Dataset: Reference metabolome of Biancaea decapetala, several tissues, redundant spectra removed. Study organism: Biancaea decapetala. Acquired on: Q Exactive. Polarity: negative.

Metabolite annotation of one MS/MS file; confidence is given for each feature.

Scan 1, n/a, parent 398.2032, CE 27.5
61.9883, 1.000 / 59.0138, 0.178 = C2H3O2- / 223.1338, 0.066 = C13H19O3- / 267.1235, 0.051 = C14H19O5- / 173.0455, 0.047 = C7H9O5- / 108.0217, 0.046 / 71.0138, 0.043 = C3H3O2- / 93.0346, 0.040 = C6H5O- /
149.0457, 0.040 = C5H9O5- / 89.0245, 0.025 / 85.0295, 0.024 / 195.0666, 0.024 / 113.0247, 0.022 / 152.0121, 0.020
Interpretation: Level 4: C16H32NO10-.

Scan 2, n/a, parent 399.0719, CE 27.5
233.0453, 1.000 = C12H9O5- / 187.0400, 0.424 = C11H7O3- / 399.0719, 0.348 = C20H15O9- precursor / 205.0505, 0.191 = C11H9O4- / 261.0399, 0.191 / 215.0349, 0.145 = C12H7O4- / 165.0192, 0.110 = C8H5O4- / 125.0244, 0.104 = C6H5O3- /
159.0451, 0.094 = C10H7O2- / 59.0138, 0.083 = C2H3O2- / 137.0243, 0.071 = C7H5O3- / 273.0408, 0.064 = C14H9O6- / 203.0347, 0.058 = C11H7O4- / 207.0297, 0.058 = C10H7O5-
Interpretation: C20H15O9-; most likely C20H16O9 as [M-H]-. No structure assigned. Estimated probability 1.00.
Ranked candidates for C20H16O9 [M-H]-: 35% Theaflagallin, O=c1cc(C2Oc3cc(O)cc(O)c3CC2O)cc2cc(O)c(O)c(O)c2c1O | 12% O=c1ccc2c(C3Oc4cc(O)cc(O)c4CC3O)cc(O)c(O)c2c(O)c1O | 4% O=C(Cc1cc(O)c(O)c(O)c1)c1ccc(O)c(-c2cc(O)c(O)c(O)c2)c1O | 49% not listed

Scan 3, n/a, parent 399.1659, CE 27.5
59.0138, 1.000 = C2H3O2- / 223.1339, 0.729 = C13H19O3- / 149.0455, 0.624 = C5H9O5- / 399.1653, 0.322 = C19H27O9- precursor / 267.1236, 0.294 = C14H19O5- / 71.0138, 0.157 = C3H3O2- / 89.0244, 0.134 = C3H5O3- / 101.0244, 0.114 = C4H5O3- /
161.0456, 0.089 = C6H9O5- / 85.0295, 0.063 = C4H5O2- / 113.0245, 0.060 = C5H5O3- / 73.0295, 0.048 = C3H5O2- / 131.0348, 0.044 = C5H7O4- / 224.1378, 0.043
Interpretation: C19H27O9-; most likely C19H28O9 as [M-H]-. No structure assigned. Estimated probability 0.86.

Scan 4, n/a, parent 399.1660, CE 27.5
219.1025, 1.000 = C13H15O3- / 59.0138, 0.832 = C2H3O2- / 175.1128, 0.803 = C12H15O- / 160.0893, 0.474 = C11H12O-• / 399.1692, 0.473 = C19H27O9- precursor / 173.0455, 0.336 = C7H9O5- / 71.0138, 0.297 = C3H3O2- / 191.0560, 0.287 = C7H11O6- /
93.0345, 0.256 = C6H5O- / 225.1135, 0.243 = C12H17O4- / 89.0245, 0.230 = C3H5O3- / 311.1134, 0.194 = C15H19O7- / 103.0038, 0.172 = C3H3O4- / 193.0867, 0.172 = C11H13O3-
Interpretation: C19H27O9-; most likely C19H28O9 as [M-H]-. No structure assigned. Estimated probability 0.94.

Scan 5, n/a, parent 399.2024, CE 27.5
59.0138, 1.000 = C2H3O2- / 89.0245, 0.925 = C3H5O3- / 71.0138, 0.708 = C3H3O2- / 175.1493, 0.427 = C13H19- / 101.0244, 0.372 = C4H5O3- / 119.0350, 0.343 = C4H7O4- / 219.1390, 0.287 = C14H19O2- / 113.0245, 0.247 = C5H5O3- /
85.0295, 0.168 = C4H5O2- / 179.0560, 0.083 = C6H11O6- / 161.0453, 0.071 = C6H9O5- / 121.1024, 0.062 = C9H13- / 143.0350, 0.058 = C6H7O4- / 72.9930, 0.054 = C2HO3-
Interpretation: Ion formula C20H31O8-; adduct and structure open. Estimated probability 1.00.
